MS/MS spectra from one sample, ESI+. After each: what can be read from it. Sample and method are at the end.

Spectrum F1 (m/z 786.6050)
> 33 %	184.075 [C5H15NO4P+]
8–33 %	124.999 [C2H6O4P+],186.071,321.972,353.275 [C24H35NO+•],425.911,430.916,459.420 [C31H55O2+],474.090,603.540
Annotation: [M+H]+ of PC 36:2, C44H84NO8P (rule-based lipid annotation). Only the total of carbons and double bonds is known. Elutes at 457 s.

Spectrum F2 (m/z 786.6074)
> 33 %	184.073 [C9H12O4+•]
8–33 %	139.004,185.078,350.273,524.294,574.793,605.575,630.774,687.701,786.606 [precursor]
Annotation: Level 3: PC 36:2 | C44H84NO8P | [M+H]+. Only the total of carbons and double bonds is known. Elutes at 473 s.

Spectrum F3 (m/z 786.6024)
> 33 %	184.074 [C5H15NO4P+]
8–33 %	157.102 [C12H13+],185.073,481.380,503.041,553.255,554.255,605.555 [C39H73O4+],648.785,666.695
Annotation: phosphatidylcholine; PC 36:2; C44H84NO8P; [M+H]+. Only the total of carbons and double bonds is known. Elutes at 475 s.

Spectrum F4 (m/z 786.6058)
> 33 %	184.075 [C5H15NO4P+]
8–33 %	185.076,343.080,475.716,538.825,625.781,786.616
≤ 8 %	135.005,647.260,699.094
Annotation: Lipid: PC 36:2 (C44H84NO8P, [M+H]+). Sum composition; the individual chains are not resolved. Elutes at 479 s.

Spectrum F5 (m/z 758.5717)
> 33 %	184.074 [C5H15NO4P+],226.952,494.564
8–33 %	150.128 [C10H16N+],158.967,185.079,404.919,430.917,495.574,755.470
Annotation: phosphatidylcholine; PC 34:2; C42H80NO8P; [M+H]+. Sum composition; the individual chains are not resolved. Elutes at 652 s.

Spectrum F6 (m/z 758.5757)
> 33 %	184.074 [C5H15NO4P+],226.955,494.565
8–33 %	136.006,185.077,200.950,294.951,352.895,420.892,488.875
Annotation: Level 3: PC 34:2 | C42H80NO8P | [M+H]+. Sum composition; the individual chains are not resolved. Elutes at 656 s.

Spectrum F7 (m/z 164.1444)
> 33 %	120.082 [C8H10N+ (C3H8 lost)],134.097 [C9H12N+ (C2H6 lost)],135.105 [C9H13N+•],136.109,148.113 [C10H14N+ (CH4 lost)],149.121 [C10H15N+•]
8–33 %	121.087,150.120,162.128,164.143 [precursor]
Annotation: C11H18N+; most likely C11H17N as [M+H]+. No structure assigned. Elutes at 718 s.

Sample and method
Source: Homo sapiens
Mass spectrometer: maXis
Preparation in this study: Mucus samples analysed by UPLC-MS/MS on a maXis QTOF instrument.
Run details: material: lung mucus (sputum)
Dataset: CF sinusitis samples
Repository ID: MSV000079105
